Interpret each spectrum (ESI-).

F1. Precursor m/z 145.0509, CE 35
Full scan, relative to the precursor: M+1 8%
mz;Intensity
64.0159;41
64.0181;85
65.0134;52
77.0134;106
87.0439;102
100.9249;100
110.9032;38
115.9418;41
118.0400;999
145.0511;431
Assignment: C7H5N4-; most likely C7H6N4 as [M-H]-. No structure assigned. Estimated probability 0.96. It comes off at 273 s.
Peaks:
- 145.0511 C7H5N4- (precursor)
- 118.0400 C6H4N3-
- 77.0134 C4HN2-
- 65.0134 C3HN2-
- 64.0181 C4H2N-

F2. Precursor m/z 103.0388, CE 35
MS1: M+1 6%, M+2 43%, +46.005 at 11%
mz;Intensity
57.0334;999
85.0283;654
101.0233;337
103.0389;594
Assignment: The ion is C4H7O3-. Estimated probability 0.92. It comes off at 193 s.
Peaks:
- 103.0389 C4H7O3- (precursor)
- 85.0283 C4H5O2-
- 57.0334 C3H5O-

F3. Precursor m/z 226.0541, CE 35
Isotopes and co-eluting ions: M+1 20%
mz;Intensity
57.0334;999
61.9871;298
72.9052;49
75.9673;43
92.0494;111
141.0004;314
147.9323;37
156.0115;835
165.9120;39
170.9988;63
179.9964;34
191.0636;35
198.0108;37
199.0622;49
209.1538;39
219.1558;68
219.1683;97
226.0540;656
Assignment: Ion formula probably C10H12NO3S-. Estimated probability 0.64. It comes off at 484 s.
Peaks:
- 226.0540 C10H12NO3S- (precursor)
- 156.0115 C6H6NO2S-
- 141.0004 C6H5O2S-
- 92.0494 C6H6N-
- 57.0334 C3H5O-

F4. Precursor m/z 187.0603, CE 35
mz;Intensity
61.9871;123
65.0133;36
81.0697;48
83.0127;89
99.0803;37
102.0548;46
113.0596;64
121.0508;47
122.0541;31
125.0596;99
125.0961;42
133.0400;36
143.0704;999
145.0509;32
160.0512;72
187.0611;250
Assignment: The ion is C8H11O5-. Estimated probability 0.99. It comes off at 397 s.
Peaks:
- 187.0611 C8H11O5- (precursor)
- 143.0704 C7H11O3-
- 125.0596 C7H9O2-
- 113.0596 C6H9O2-
- 83.0127 C4H3O2-
- 81.0697 C6H9-

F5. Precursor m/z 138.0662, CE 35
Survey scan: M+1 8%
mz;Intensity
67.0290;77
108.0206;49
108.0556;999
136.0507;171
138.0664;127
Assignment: C6H8N3O-; most likely C6H9N3O as [M-H]-. No structure assigned. Estimated probability 0.90. It comes off at 207 s.
Chance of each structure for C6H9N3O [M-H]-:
- 4-Amino-5-hydroxymethyl-2-methylpyrimidine, Cc1ncc(CO)c(=N)[nH]1 30%
- other 70%
Peaks:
- 138.0664 C6H8N3O- (precursor)
- 108.0556 C5H6N3-
- 67.0290 C3H3N2-

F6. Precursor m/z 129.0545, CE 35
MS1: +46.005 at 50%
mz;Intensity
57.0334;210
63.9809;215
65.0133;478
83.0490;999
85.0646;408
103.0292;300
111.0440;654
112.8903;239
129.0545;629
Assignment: The ion is C6H9O3-. Estimated probability 0.91. It comes off at 262 s.
Peaks:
- 129.0545 C6H9O3- (precursor)
- 111.0440 C6H7O2-
- 85.0646 C5H9O-
- 83.0490 C5H7O-
- 57.0334 C3H5O-

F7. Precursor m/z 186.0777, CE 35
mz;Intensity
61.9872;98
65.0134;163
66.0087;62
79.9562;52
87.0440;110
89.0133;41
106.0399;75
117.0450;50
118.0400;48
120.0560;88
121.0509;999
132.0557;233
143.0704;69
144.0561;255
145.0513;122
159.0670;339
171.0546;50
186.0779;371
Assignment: C9H8N5-; most likely C9H9N5 as [M-H]-. No structure assigned. Estimated probability 0.91. It comes off at 340 s.
Peaks:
- 186.0779 C9H8N5- (precursor)
- 159.0670 C8H7N4-
- 145.0513 C7H5N4-
- 144.0561 C8H6N3-
- 132.0557 C7H6N3-
- 121.0509 C5H5N4-
- 120.0560 C6H6N3-
- 118.0400 C6H4N3-
- 117.0450 C7H5N2-
- 106.0399 C5H4N3-
- 65.0134 C3HN2-

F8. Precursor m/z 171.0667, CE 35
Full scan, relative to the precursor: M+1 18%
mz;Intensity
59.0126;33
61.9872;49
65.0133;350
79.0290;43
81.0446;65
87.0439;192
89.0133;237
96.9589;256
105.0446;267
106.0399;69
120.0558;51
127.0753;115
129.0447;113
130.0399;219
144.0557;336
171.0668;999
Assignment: The ion is C9H7N4-. Possibly formed in the source. Estimated probability 0.97. It comes off at 270 s.
Peaks:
- 171.0668 C9H7N4- (precursor)
- 144.0557 C8H6N3-
- 130.0399 C7H4N3-
- 129.0447 C8H5N2-
- 106.0399 C5H4N3-
- 105.0446 C6H5N2-
- 79.0290 C4H3N2-
- 65.0133 C3HN2-

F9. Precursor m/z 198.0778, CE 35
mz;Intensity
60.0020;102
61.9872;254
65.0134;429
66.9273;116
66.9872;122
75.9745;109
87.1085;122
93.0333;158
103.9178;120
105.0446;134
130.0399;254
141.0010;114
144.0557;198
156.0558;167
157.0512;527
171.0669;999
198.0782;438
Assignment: The ion is C10H8N5-. Estimated probability 1.00. It comes off at 387 s.
Peaks:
- 198.0782 C10H8N5- (precursor)
- 171.0669 C9H7N4-
- 157.0512 C8H5N4-
- 156.0558 C9H6N3-
- 144.0557 C8H6N3-
- 130.0399 C7H4N3-
- 105.0446 C6H5N2-
- 93.0333 C4H3N3-•
- 65.0134 C3HN2-

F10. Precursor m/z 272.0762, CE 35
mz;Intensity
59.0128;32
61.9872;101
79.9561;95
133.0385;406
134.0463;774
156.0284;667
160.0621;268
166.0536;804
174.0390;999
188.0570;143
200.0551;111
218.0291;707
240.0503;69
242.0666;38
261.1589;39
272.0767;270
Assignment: The ion is C10H11N5NaO3-. Another ion of the same compound would help confirm this. Estimated probability 0.96. It comes off at 217 s.
Peaks:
- 272.0767 C10H11N5NaO3- (precursor)
- 200.0551 C9H6N5O-
- 174.0390 C5H5N5NaO-
- 160.0621 C7H6N5-
- 156.0284 C5H3N5Na-
- 134.0463 C5H4N5-

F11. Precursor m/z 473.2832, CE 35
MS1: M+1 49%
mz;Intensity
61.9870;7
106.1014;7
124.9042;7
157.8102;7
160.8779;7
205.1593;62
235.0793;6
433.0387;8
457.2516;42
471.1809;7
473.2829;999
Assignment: Not annotated. It comes off at 350 s.

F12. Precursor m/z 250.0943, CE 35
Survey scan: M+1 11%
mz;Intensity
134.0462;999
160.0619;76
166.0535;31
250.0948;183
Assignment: C10H12N5O3-; most likely C10H13N5O3 as [M-H]-. No structure assigned. Estimated probability 0.84. It comes off at 231 s.
Peaks:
- 250.0948 C10H12N5O3- (precursor)
- 160.0619 C7H6N5-
- 134.0462 C5H4N5-

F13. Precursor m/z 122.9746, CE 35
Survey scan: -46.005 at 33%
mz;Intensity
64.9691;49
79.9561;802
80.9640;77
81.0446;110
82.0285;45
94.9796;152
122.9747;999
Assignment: The ion is C2H3O4S-. Estimated probability 1.00. It comes off at 444 s.
Peaks:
- 122.9747 C2H3O4S- (precursor)
- 94.9796 CH3O3S-
- 80.9640 HO3S-
- 64.9691 HO2S-

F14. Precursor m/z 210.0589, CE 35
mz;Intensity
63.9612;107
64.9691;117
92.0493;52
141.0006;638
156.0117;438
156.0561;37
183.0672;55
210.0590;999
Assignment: Ion formula probably C10H12NO2S-. Class: Benzene and substituted derivatives. Estimated probability 0.64. It comes off at 305 s.
Chance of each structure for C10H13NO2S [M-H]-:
- N-but-3-enylbenzenesulfonamide, C=CCCNS(=O)(=O)c1ccccc1 51%
- other 49%
Peaks:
- 210.0590 C10H12NO2S- (precursor)
- 156.0117 C6H6NO2S-
- 141.0006 C6H5O2S-
- 92.0493 C6H6N-
- 64.9691 HO2S-

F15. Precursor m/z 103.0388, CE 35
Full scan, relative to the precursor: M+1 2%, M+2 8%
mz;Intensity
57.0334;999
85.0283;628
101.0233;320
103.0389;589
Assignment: The ion is C4H7O3-. Estimated probability 0.92. It comes off at 237 s.
Peaks:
- 103.0389 C4H7O3- (precursor)
- 85.0283 C4H5O2-
- 57.0334 C3H5O-

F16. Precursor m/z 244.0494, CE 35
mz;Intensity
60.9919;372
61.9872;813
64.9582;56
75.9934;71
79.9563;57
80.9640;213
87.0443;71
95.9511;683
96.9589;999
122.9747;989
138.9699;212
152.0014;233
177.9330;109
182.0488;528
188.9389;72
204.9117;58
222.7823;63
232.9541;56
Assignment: The ion is C6H14NO7S-. Estimated probability 0.93. It comes off at 440 s.
Peaks:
- 182.0488 C5H12NO4S-
- 152.0014 C3H6NO4S-
- 138.9699 C2H3O5S-
- 122.9747 C2H3O4S-
- 96.9589 HO4S-
- 87.0443 C4H7O2-
- 80.9640 HO3S-
- 60.9919 CHO3-

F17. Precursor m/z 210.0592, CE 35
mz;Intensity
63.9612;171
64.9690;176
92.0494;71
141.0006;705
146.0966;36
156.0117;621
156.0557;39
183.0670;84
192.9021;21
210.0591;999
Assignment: Ion formula probably C10H12NO2S-. Estimated probability 0.64. It comes off at 282 s.
Chance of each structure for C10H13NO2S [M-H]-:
- N-but-3-enylbenzenesulfonamide, C=CCCNS(=O)(=O)c1ccccc1 51%
- other 49%
Peaks:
- 210.0591 C10H12NO2S- (precursor)
- 156.0117 C6H6NO2S-
- 146.0966 C10H12N-
- 141.0006 C6H5O2S-
- 92.0494 C6H6N-
- 64.9690 HO2S-

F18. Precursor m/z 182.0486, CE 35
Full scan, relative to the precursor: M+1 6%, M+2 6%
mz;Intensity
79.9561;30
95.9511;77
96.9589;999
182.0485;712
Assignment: Ion formula probably C5H12NO4S-. Estimated probability 0.68. It comes off at 443 s.
Peaks:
- 182.0485 C5H12NO4S- (precursor)
- 96.9589 HO4S-

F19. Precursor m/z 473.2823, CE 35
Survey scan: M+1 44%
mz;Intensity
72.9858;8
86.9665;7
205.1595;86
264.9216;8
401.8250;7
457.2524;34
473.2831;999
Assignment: No annotation. It comes off at 379 s.

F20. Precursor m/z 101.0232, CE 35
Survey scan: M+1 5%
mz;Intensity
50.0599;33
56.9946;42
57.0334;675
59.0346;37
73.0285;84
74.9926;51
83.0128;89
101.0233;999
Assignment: The ion is C4H5O3-. Estimated probability 0.92. It comes off at 154 s.
Peaks:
- 101.0233 C4H5O3- (precursor)
- 83.0128 C4H3O2-
- 73.0285 C3H5O2-
- 57.0334 C3H5O-

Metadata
Acquired on: Q Exactive
Study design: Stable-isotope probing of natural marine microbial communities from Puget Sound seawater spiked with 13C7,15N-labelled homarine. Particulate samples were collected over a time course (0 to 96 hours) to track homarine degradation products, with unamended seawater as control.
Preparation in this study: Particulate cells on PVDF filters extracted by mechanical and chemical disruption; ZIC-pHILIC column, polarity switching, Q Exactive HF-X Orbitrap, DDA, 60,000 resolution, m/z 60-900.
Method: HILIC negative mode DDA
Material: standard mix of compounds in water
Run type: standard
Sample: chromatography: HILIC; SeQuant ZIC- pHILIC (150 x 2.1mm,5um)
Project: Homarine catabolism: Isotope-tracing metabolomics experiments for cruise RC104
